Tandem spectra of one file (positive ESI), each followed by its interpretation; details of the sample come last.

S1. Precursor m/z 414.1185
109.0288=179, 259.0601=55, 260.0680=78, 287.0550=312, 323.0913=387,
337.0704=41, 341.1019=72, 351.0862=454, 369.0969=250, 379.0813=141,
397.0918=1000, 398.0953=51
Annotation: Likely formula C21H16O8 ([M+NH4]+, ion C21H20NO8+). (p = 0.95). Elutes at 33.4 min.
Annotated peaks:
  109.0288 C6H5O2+
  259.0601 C14H11O5+
  287.0550 C15H11O6+
  323.0913 C19H15O5+ (loss of C2H5NO3)
  341.1019 C19H17O6+ (loss of C2H3NO2)
  351.0862 C20H15O6+ (loss of CH5NO2)
  369.0969 C20H17O7+ (loss of CH3NO)
  379.0813 C21H15O7+ (loss of H2O + NH3)
  397.0918 C21H17O8+ (loss of NH3)
Candidates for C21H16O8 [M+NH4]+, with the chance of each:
  0.23 CC1=CC(=O)C2(O)C(=O)C3=C(O)C(=O)C4=C(Oc5cc(C)cc(O)c5O4)C3(C)C12
  0.16 CC1=CC(=O)C2(O)C(=O)C3=C(O)C(=O)C4=C(Oc5c(O)cc(C)cc5O4)C3(C)C12
  0.61 none of these

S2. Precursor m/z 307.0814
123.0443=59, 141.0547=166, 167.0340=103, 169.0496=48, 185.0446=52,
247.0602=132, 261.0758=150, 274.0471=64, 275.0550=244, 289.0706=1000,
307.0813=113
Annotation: Likely formula C15H14O7 ([M+H]+, ion C15H15O7+). (p = 0.88). Elutes at 33.0 min.
Annotated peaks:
  123.0443 C7H7O2+
  141.0547 C7H9O3+
  167.0340 C8H7O4+
  169.0496 C8H9O4+
  185.0446 C8H9O5+
  247.0602 C13H11O5+ (loss of C2H4O2)
  261.0758 C14H13O5+ (loss of CH2O2)
  275.0550 C14H11O6+ (loss of CH4O)
  289.0706 C15H13O6+ (loss of H2O)
  307.0813 C15H15O7+ precursor

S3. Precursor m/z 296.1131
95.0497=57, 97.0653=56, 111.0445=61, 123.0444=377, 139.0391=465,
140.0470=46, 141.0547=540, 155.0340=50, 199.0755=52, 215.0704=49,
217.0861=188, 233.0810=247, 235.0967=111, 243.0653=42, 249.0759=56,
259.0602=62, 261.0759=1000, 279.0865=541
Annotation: Likely formula C14H14O6 ([M+NH4]+, ion C14H18NO6+). (p = 0.99). Elutes at 33.2 min.
Annotated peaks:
  95.0497 C6H7O+
  97.0653 C6H9O+
  111.0445 C6H7O2+
  123.0444 C7H7O2+
  139.0391 C7H7O3+
  141.0547 C7H9O3+
  155.0340 C7H7O4+
  199.0755 C13H11O2+ (loss of CH7NO4)
  215.0704 C13H11O3+ (loss of CH7NO3)
  217.0861 C13H13O3+ (loss of CH5NO3)
  233.0810 C13H13O4+ (loss of CH5NO2)
  235.0967 C13H15O4+ (loss of CH3NO2)
  243.0653 C14H11O4+ (loss of 2 H2O + NH3)
  249.0759 C13H13O5+ (loss of CH5NO)
  261.0759 C14H13O5+ (loss of H2O + NH3)
  279.0865 C14H15O6+ (loss of NH3)

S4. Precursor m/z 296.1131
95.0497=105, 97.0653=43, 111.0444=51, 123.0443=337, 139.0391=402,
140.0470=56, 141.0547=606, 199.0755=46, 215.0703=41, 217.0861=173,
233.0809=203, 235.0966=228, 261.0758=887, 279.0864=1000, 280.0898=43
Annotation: Likely formula C14H14O6 ([M+NH4]+, ion C14H18NO6+). (p = 0.99). Elutes at 32.6 min.
Annotated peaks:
  95.0497 C6H7O+
  97.0653 C6H9O+
  111.0444 C6H7O2+
  123.0443 C7H7O2+
  139.0391 C7H7O3+
  141.0547 C7H9O3+
  199.0755 C13H11O2+ (loss of CH7NO4)
  215.0703 C13H11O3+ (loss of CH7NO3)
  217.0861 C13H13O3+ (loss of CH5NO3)
  233.0809 C13H13O4+ (loss of CH5NO2)
  235.0966 C13H15O4+ (loss of CH3NO2)
  261.0758 C14H13O5+ (loss of H2O + NH3)
  279.0864 C14H15O6+ (loss of NH3)

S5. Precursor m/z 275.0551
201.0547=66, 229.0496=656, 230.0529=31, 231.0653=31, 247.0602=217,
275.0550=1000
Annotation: The ion is C14H11O6+. (p = 1.00). Elutes at 32.9 min.
Annotated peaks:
  201.0547 C12H9O3+ (loss of C2H2O3)
  229.0496 C13H9O4+ (loss of CH2O2)
  231.0653 C13H11O4+ (loss of CO2)
  247.0602 C13H11O5+ (loss of CO)
  275.0550 C14H11O6+ precursor

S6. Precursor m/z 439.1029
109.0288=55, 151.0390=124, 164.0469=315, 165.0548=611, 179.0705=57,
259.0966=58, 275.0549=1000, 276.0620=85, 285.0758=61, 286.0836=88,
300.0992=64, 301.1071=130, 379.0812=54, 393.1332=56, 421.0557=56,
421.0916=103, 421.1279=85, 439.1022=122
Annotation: The ion is C23H19O9+. (p = 0.96). Elutes at 33.2 min.
Annotated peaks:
  109.0288 C6H5O2+
  151.0390 C8H7O3+
  164.0469 C9H8O3+•
  165.0548 C9H9O3+
  179.0705 C10H11O3+
  259.0966 C15H15O4+
  275.0549 C14H11O6+
  285.0758 C16H13O5+
  379.0812 C21H15O7+ (loss of C2H4O2)
  439.1022 C23H19O9+ precursor

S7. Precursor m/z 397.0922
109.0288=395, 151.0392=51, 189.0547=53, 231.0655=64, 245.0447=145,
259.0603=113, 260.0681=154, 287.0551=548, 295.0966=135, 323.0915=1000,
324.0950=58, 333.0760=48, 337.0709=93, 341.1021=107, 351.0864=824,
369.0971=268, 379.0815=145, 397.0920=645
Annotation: The ion is C21H17O8+. (p = 0.99). Elutes at 33.1 min.
Annotated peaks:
  109.0288 C6H5O2+
  151.0392 C8H7O3+
  189.0547 C11H9O3+
  231.0655 C13H11O4+
  245.0447 C13H9O5+
  259.0603 C14H11O5+
  260.0681 C14H12O5+•
  287.0551 C15H11O6+
  295.0966 C18H15O4+
  323.0915 C19H15O5+ (loss of C2H2O3)
  333.0760 C20H13O5+ (loss of CH2O2 + H2O)
  337.0709 C19H13O6+ (loss of C2H4O2)
  341.1021 C19H17O6+ (loss of C2O2)
  351.0864 C20H15O6+ (loss of CH2O2)
  369.0971 C20H17O7+ (loss of CO)
  379.0815 C21H15O7+ (loss of H2O)
  397.0920 C21H17O8+ precursor

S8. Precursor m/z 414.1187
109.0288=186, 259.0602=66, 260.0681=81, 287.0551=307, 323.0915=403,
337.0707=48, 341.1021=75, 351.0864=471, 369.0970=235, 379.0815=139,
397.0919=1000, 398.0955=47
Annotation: Likely formula C21H16O8 ([M+NH4]+, ion C21H20NO8+). (p = 0.95). Elutes at 33.1 min.
Annotated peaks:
  109.0288 C6H5O2+
  259.0602 C14H11O5+
  287.0551 C15H11O6+
  323.0915 C19H15O5+ (loss of C2H5NO3)
  337.0707 C19H13O6+ (loss of C2H7NO2)
  341.1021 C19H17O6+ (loss of C2H3NO2)
  351.0864 C20H15O6+ (loss of CH5NO2)
  369.0970 C20H17O7+ (loss of CH3NO)
  379.0815 C21H15O7+ (loss of H2O + NH3)
  397.0919 C21H17O8+ (loss of NH3)
Candidates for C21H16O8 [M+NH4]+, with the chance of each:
  0.23 CC1=CC(=O)C2(O)C(=O)C3=C(O)C(=O)C4=C(Oc5cc(C)cc(O)c5O4)C3(C)C12
  0.16 CC1=CC(=O)C2(O)C(=O)C3=C(O)C(=O)C4=C(Oc5c(O)cc(C)cc5O4)C3(C)C12
  0.61 none of these

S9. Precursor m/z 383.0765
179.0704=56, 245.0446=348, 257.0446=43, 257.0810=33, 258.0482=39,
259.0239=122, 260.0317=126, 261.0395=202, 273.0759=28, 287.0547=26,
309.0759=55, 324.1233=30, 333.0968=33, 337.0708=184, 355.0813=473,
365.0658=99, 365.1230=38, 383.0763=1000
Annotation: The ion is C20H15O8+. (p = 1.00). Elutes at 33.0 min.
Annotated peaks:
  245.0446 C13H9O5+
  257.0446 C14H9O5+
  259.0239 C13H7O6+
  260.0317 C13H8O6+•
  261.0395 C13H9O6+
  309.0759 C18H13O5+ (loss of C2H2O3)
  337.0708 C19H13O6+ (loss of CH2O2)
  355.0813 C19H15O7+ (loss of CO)
  365.0658 C20H13O7+ (loss of H2O)
  383.0763 C20H15O8+ precursor

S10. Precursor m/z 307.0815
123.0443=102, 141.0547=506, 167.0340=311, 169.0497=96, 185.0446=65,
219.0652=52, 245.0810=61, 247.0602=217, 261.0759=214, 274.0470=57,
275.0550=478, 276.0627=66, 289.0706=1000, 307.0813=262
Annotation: Likely formula C15H14O7 ([M+H]+, ion C15H15O7+). (p = 0.88). Elutes at 33.2 min.
Annotated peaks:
  123.0443 C7H7O2+
  141.0547 C7H9O3+
  167.0340 C8H7O4+
  169.0497 C8H9O4+
  185.0446 C8H9O5+
  219.0652 C12H11O4+ (loss of C3H4O3)
  245.0810 C14H13O4+ (loss of CH2O3)
  247.0602 C13H11O5+ (loss of C2H4O2)
  261.0759 C14H13O5+ (loss of CH2O2)
  275.0550 C14H11O6+ (loss of CH4O)
  289.0706 C15H13O6+ (loss of H2O)
  307.0813 C15H15O7+ precursor

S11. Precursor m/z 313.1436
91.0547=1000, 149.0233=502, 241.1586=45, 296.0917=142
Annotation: The ion is C19H21O4+. Class: Benzene and substituted derivatives. (p = 1.00). Elutes at 33.0 min.
Annotated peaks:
  91.0547 C7H7+
  149.0233 C8H5O3+
  241.1586 C17H21O+ (loss of C2O3)

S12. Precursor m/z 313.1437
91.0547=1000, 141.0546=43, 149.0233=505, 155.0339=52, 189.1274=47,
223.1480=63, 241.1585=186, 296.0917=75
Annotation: The ion is C19H21O4+. Class: Benzene and substituted derivatives. (p = 1.00). Elutes at 32.7 min.
Annotated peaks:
  91.0547 C7H7+
  141.0546 C7H9O3+
  149.0233 C8H5O3+
  155.0339 C7H7O4+
  189.1274 C13H17O+
  223.1480 C17H19+ (loss of C2H2O4)
  241.1585 C17H21O+ (loss of C2O3)

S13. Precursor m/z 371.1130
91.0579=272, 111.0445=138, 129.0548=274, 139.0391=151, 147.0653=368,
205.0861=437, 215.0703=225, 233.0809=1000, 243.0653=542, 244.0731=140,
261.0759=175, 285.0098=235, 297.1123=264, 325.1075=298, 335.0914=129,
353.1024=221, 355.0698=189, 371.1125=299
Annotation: Likely formula C20H18O7 ([M+H]+, ion C20H19O7+). (p = 0.85). Elutes at 33.2 min.
Annotated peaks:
  111.0445 C6H7O2+
  129.0548 C6H9O3+
  139.0391 C7H7O3+
  147.0653 C6H11O4+
  205.0861 C12H13O3+
  215.0703 C13H11O3+
  233.0809 C13H13O4+
  243.0653 C14H11O4+
  244.0731 C14H12O4+•
  261.0759 C14H13O5+
  297.1123 C18H17O4+ (loss of C2H2O3)
  325.1075 C19H17O5+ (loss of CH2O2)
  335.0914 C20H15O5+ (loss of 2 H2O)
  353.1024 C20H17O6+ (loss of H2O)
  371.1125 C20H19O7+ precursor

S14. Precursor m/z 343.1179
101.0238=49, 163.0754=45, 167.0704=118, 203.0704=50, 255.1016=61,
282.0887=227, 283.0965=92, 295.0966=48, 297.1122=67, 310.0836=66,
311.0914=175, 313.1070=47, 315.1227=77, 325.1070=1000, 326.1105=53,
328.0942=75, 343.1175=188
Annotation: Likely formula C19H18O6 ([M+H]+, ion C19H19O6+). (p = 0.87). Elutes at 33.3 min.
Annotated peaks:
  101.0238 C4H5O3+
  163.0754 C10H11O2+
  167.0704 C9H11O3+
  203.0704 C12H11O3+
  255.1016 C16H15O3+ (loss of C3H4O3)
  282.0887 C17H14O4+•
  283.0965 C17H15O4+ (loss of C2H4O2)
  295.0966 C18H15O4+ (loss of CH4O2)
  297.1122 C18H17O4+ (loss of CH2O2)
  311.0914 C18H15O5+ (loss of CH4O)
  313.1070 C18H17O5+ (loss of CH2O)
  315.1227 C18H19O5+ (loss of CO)
  325.1070 C19H17O5+ (loss of H2O)
  343.1175 C19H19O6+ precursor

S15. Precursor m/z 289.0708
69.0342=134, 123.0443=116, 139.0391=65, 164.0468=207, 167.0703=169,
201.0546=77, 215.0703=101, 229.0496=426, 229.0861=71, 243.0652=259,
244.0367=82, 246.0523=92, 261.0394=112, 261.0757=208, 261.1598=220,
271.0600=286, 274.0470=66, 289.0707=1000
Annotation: The ion is C15H13O6+. (p = 1.00). Elutes at 32.7 min.
Annotated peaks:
  69.0342 C4H5O+
  123.0443 C7H7O2+
  139.0391 C7H7O3+
  164.0468 C9H8O3+•
  201.0546 C12H9O3+ (loss of C3H4O3)
  215.0703 C13H11O3+ (loss of C2H2O3)
  229.0496 C13H9O4+ (loss of C2H4O2)
  243.0652 C14H11O4+ (loss of CH2O2)
  244.0367 C13H8O5+•
  246.0523 C13H10O5+•
  261.0394 C13H9O6+ (loss of C2H4)
  261.0757 C14H13O5+ (loss of CO)
  271.0600 C15H11O5+ (loss of H2O)
  289.0707 C15H13O6+ precursor

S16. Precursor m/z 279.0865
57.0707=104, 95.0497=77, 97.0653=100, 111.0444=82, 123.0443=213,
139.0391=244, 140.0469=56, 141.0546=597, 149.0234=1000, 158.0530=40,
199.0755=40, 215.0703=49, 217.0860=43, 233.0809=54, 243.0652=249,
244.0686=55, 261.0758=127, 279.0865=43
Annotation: The ion is C14H15O6+. (p = 1.00). Elutes at 32.7 min.
Annotated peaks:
  57.0707 C4H9+
  95.0497 C6H7O+
  97.0653 C6H9O+
  111.0444 C6H7O2+
  123.0443 C7H7O2+
  139.0391 C7H7O3+
  141.0546 C7H9O3+
  149.0234 C8H5O3+
  199.0755 C13H11O2+ (loss of CH4O4)
  215.0703 C13H11O3+ (loss of CH2O2 + H2O)
  217.0860 C13H13O3+ (loss of CH2O3)
  233.0809 C13H13O4+ (loss of CH2O2)
  243.0652 C14H11O4+ (loss of 2 H2O)
  261.0758 C14H13O5+ (loss of H2O)
  279.0865 C14H15O6+ precursor

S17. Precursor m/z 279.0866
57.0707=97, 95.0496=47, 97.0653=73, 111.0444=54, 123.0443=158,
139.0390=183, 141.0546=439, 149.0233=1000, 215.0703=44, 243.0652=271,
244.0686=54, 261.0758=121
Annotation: The ion is C14H15O6+. (p = 1.00). Elutes at 33.0 min.
Annotated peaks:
  57.0707 C4H9+
  95.0496 C6H7O+
  97.0653 C6H9O+
  111.0444 C6H7O2+
  123.0443 C7H7O2+
  139.0390 C7H7O3+
  141.0546 C7H9O3+
  149.0233 C8H5O3+
  215.0703 C13H11O3+ (loss of CH2O2 + H2O)
  243.0652 C14H11O4+ (loss of 2 H2O)
  261.0758 C14H13O5+ (loss of H2O)

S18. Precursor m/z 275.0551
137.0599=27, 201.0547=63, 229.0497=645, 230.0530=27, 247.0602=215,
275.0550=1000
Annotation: The ion is C14H11O6+. (p = 1.00). Elutes at 33.2 min.
Annotated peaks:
  201.0547 C12H9O3+ (loss of C2H2O3)
  229.0497 C13H9O4+ (loss of CH2O2)
  247.0602 C13H11O5+ (loss of CO)
  275.0550 C14H11O6+ precursor

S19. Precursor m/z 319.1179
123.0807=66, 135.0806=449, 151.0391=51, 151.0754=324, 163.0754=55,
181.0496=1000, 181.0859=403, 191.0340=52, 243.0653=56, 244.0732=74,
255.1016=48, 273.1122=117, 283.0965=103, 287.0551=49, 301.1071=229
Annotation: Likely formula C17H18O6 ([M+H]+, ion C17H19O6+). (p = 0.84). Elutes at 32.7 min.
Annotated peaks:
  123.0807 C8H11O+
  135.0806 C9H11O+
  151.0391 C8H7O3+
  151.0754 C9H11O2+
  163.0754 C10H11O2+
  181.0496 C9H9O4+
  181.0859 C10H13O3+
  191.0340 C10H7O4+
  243.0653 C14H11O4+ (loss of C3H8O2)
  255.1016 C16H15O3+ (loss of CH2O2 + H2O)
  273.1122 C16H17O4+ (loss of CH2O2)
  283.0965 C17H15O4+ (loss of 2 H2O)
  301.1071 C17H17O5+ (loss of H2O)
Candidates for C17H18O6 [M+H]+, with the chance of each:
  0.18 Versispiroketal A, CC1=CC(=O)C2(O)CC(C)(O)C1C21Oc2cc(C)cc(O)c2O1
  0.82 none of these

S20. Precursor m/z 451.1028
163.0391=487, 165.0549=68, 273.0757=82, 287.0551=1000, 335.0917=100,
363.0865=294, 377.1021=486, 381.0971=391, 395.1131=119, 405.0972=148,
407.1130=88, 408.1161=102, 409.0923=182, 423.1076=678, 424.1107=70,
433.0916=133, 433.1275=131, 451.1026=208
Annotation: The ion is C24H19O9+. (p = 0.98). Elutes at 32.7 min.
Annotated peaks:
  163.0391 C9H7O3+
  165.0549 C9H9O3+
  273.0757 C15H13O5+
  287.0551 C15H11O6+
  335.0917 C20H15O5+
  363.0865 C21H15O6+ (loss of C3H4O3)
  377.1021 C22H17O6+ (loss of C2H2O3)
  381.0971 C21H17O7+ (loss of C3H2O2)
  395.1131 C22H19O7+ (loss of C2O2)
  405.0972 C23H17O7+ (loss of CH2O2)
  407.1130 C23H19O7+ (loss of CO2)
  409.0923 C22H17O8+ (loss of C2H2O)
  423.1076 C23H19O8+ (loss of CO)
  451.1026 C24H19O9+ precursor

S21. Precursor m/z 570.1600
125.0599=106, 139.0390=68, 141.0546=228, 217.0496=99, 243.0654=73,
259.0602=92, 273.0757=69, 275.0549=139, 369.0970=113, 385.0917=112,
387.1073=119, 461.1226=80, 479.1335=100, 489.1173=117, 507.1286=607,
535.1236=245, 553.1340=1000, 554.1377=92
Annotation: Likely formula C28H24O12 ([M+NH4]+, ion C28H28NO12+). (p = 0.99). Elutes at 33.4 min.
Annotated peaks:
  125.0599 C7H9O2+
  139.0390 C7H7O3+
  141.0546 C7H9O3+
  217.0496 C12H9O4+
  243.0654 C14H11O4+
  259.0602 C14H11O5+
  275.0549 C14H11O6+
  369.0970 C20H17O7+
  385.0917 C20H17O8+
  387.1073 C20H19O8+
  479.1335 C26H23O9+ (loss of C2H5NO3)
  507.1286 C27H23O10+ (loss of CH5NO2)
  535.1236 C28H23O11+ (loss of H2O + NH3)
  553.1340 C28H25O12+ (loss of NH3)

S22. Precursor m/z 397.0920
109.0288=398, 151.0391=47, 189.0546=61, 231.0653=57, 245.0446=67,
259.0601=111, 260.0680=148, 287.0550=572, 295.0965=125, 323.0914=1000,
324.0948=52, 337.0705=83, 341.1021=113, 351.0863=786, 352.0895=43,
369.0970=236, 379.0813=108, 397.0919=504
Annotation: Likely formula C21H16O8 ([M+H]+, ion C21H17O8+). (p = 0.96). Elutes at 33.4 min.
Annotated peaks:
  109.0288 C6H5O2+
  151.0391 C8H7O3+
  189.0546 C11H9O3+
  231.0653 C13H11O4+
  245.0446 C13H9O5+
  259.0601 C14H11O5+
  260.0680 C14H12O5+•
  287.0550 C15H11O6+
  295.0965 C18H15O4+
  323.0914 C19H15O5+ (loss of C2H2O3)
  341.1021 C19H17O6+ (loss of C2O2)
  351.0863 C20H15O6+ (loss of CH2O2)
  369.0970 C20H17O7+ (loss of CO)
  379.0813 C21H15O7+ (loss of H2O)
  397.0919 C21H17O8+ precursor
Candidates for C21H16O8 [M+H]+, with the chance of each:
  0.26 CC1=CC(=O)C2(O)C(=O)C3=C(O)C(=O)C4=C(Oc5cc(C)cc(O)c5O4)C3(C)C12
  0.17 CC1=CC(=O)C2(O)C(=O)C3=C(O)C(=O)C4=C(Oc5c(O)cc(C)cc5O4)C3(C)C12
  0.57 none of these

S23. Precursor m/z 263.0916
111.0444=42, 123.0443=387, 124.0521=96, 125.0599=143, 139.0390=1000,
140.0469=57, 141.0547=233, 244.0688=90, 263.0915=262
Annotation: The ion is C14H15O5+. Class: Benzene and substituted derivatives. (p = 1.00). Elutes at 33.1 min.
Annotated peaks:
  111.0444 C6H7O2+
  123.0443 C7H7O2+
  125.0599 C7H9O2+
  139.0390 C7H7O3+
  141.0547 C7H9O3+
  263.0915 C14H15O5+ precursor

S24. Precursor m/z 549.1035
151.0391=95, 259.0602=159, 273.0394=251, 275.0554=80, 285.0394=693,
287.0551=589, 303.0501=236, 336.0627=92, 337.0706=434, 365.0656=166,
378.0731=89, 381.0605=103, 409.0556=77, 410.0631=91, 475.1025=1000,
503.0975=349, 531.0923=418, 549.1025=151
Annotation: Precursor ion composition C28H21O12+; no structure assigned. Elutes at 32.7 min.
Annotated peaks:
  151.0391 C8H7O3+
  259.0602 C14H11O5+
  273.0394 C14H9O6+
  275.0554 C14H11O6+
  285.0394 C15H9O6+
  287.0551 C15H11O6+
  303.0501 C15H11O7+
  337.0706 C19H13O6+
  365.0656 C20H13O7+
  381.0605 C20H13O8+
  409.0556 C21H13O9+
  475.1025 C26H19O9+ (loss of C2H2O3)
  503.0975 C27H19O10+ (loss of CH2O2)
  531.0923 C28H19O11+ (loss of H2O)
  549.1025 C28H21O12+ precursor

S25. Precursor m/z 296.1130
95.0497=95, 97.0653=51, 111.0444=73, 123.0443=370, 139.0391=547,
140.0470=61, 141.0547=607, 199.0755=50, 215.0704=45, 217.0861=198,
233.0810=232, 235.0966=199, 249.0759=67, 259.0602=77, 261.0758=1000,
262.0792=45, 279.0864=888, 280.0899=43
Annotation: Likely formula C14H14O6 ([M+NH4]+, ion C14H18NO6+). (p = 0.98). Elutes at 32.9 min.
Annotated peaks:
  95.0497 C6H7O+
  97.0653 C6H9O+
  111.0444 C6H7O2+
  123.0443 C7H7O2+
  139.0391 C7H7O3+
  141.0547 C7H9O3+
  199.0755 C13H11O2+ (loss of CH7NO4)
  215.0704 C13H11O3+ (loss of CH7NO3)
  217.0861 C13H13O3+ (loss of CH5NO3)
  233.0810 C13H13O4+ (loss of CH5NO2)
  235.0966 C13H15O4+ (loss of CH3NO2)
  249.0759 C13H13O5+ (loss of CH5NO)
  261.0758 C14H13O5+ (loss of H2O + NH3)
  279.0864 C14H15O6+ (loss of NH3)

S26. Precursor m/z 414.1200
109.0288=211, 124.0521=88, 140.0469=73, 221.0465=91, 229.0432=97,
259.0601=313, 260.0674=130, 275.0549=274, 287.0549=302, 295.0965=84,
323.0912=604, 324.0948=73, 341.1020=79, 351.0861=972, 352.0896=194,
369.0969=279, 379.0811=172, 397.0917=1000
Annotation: Likely formula C21H16O8 ([M+NH4]+, ion C21H20NO8+). (p = 0.94). Elutes at 32.9 min.
Annotated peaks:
  109.0288 C6H5O2+
  259.0601 C14H11O5+
  287.0549 C15H11O6+
  295.0965 C18H15O4+
  341.1020 C19H17O6+ (loss of C2H3NO2)
  369.0969 C20H17O7+ (loss of CH3NO)
  379.0811 C21H15O7+ (loss of H2O + NH3)
  397.0917 C21H17O8+ (loss of NH3)
Candidates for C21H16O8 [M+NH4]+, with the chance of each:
  0.23 CC1=CC(=O)C2(O)C(=O)C3=C(O)C(=O)C4=C(Oc5cc(C)cc(O)c5O4)C3(C)C12
  0.16 CC1=CC(=O)C2(O)C(=O)C3=C(O)C(=O)C4=C(Oc5c(O)cc(C)cc5O4)C3(C)C12
  0.61 none of these

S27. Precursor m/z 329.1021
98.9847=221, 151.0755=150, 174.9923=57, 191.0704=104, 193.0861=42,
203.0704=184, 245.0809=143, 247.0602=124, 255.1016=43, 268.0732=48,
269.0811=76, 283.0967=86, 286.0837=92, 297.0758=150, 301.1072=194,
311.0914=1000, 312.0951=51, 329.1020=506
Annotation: The ion is C18H17O6+. (p = 1.00). Elutes at 32.6 min.
Annotated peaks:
  151.0755 C9H11O2+
  191.0704 C11H11O3+
  193.0861 C11H13O3+
  203.0704 C12H11O3+
  245.0809 C14H13O4+ (loss of C4H4O2)
  247.0602 C13H11O5+ (loss of C5H6O)
  255.1016 C16H15O3+ (loss of C2H2O3)
  269.0811 C16H13O4+ (loss of C2H4O2)
  283.0967 C17H15O4+ (loss of CH2O2)
  297.0758 C17H13O5+ (loss of CH4O)
  301.1072 C17H17O5+ (loss of CO)
  311.0914 C18H15O5+ (loss of H2O)
  329.1020 C18H17O6+ precursor

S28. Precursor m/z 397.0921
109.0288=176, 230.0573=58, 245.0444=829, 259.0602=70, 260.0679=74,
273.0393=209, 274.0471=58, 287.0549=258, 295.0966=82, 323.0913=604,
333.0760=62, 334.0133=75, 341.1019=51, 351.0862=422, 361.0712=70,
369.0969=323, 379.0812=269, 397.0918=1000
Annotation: The ion is C21H17O8+. (p = 1.00) Possibly an in-source product of S26. Elutes at 32.9 min.
Annotated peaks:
  109.0288 C6H5O2+
  245.0444 C13H9O5+
  259.0602 C14H11O5+
  273.0393 C14H9O6+
  287.0549 C15H11O6+
  295.0966 C18H15O4+
  323.0913 C19H15O5+ (loss of C2H2O3)
  333.0760 C20H13O5+ (loss of CH2O2 + H2O)
  341.1019 C19H17O6+ (loss of C2O2)
  351.0862 C20H15O6+ (loss of CH2O2)
  361.0712 C21H13O6+ (loss of 2 H2O)
  369.0969 C20H17O7+ (loss of CO)
  379.0812 C21H15O7+ (loss of H2O)
  397.0918 C21H17O8+ precursor

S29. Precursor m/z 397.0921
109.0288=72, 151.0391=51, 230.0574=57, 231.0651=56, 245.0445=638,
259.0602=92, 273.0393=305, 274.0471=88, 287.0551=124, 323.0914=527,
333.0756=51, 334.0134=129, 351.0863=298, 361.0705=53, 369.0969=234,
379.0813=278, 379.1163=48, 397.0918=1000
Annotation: Likely formula C21H16O8 ([M+H]+, ion C21H17O8+). (p = 0.94). Elutes at 32.6 min.
Annotated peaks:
  109.0288 C6H5O2+
  151.0391 C8H7O3+
  231.0651 C13H11O4+
  245.0445 C13H9O5+
  259.0602 C14H11O5+
  273.0393 C14H9O6+
  287.0551 C15H11O6+
  323.0914 C19H15O5+ (loss of C2H2O3)
  351.0863 C20H15O6+ (loss of CH2O2)
  369.0969 C20H17O7+ (loss of CO)
  379.0813 C21H15O7+ (loss of H2O)
  397.0918 C21H17O8+ precursor
Candidates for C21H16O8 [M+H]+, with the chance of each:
  0.20 CC1=CC(=O)C2(O)C(=O)C3=C(O)C(=O)C4=C(Oc5cc(C)cc(O)c5O4)C3(C)C12
  0.06 CC1=CC(=O)C2(O)C(=O)C3=C(O)C(=O)C4=C(Oc5c(O)cc(C)cc5O4)C3(C)C12
  0.74 none of these

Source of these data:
Sample origin: Aspergillus nidulans
MS platform: Q Exactive
Preparation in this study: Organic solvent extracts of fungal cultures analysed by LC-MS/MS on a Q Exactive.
Sample: strain: FGSC A4; genotype: rpdA knockdown; extract: organic solvent extract
Data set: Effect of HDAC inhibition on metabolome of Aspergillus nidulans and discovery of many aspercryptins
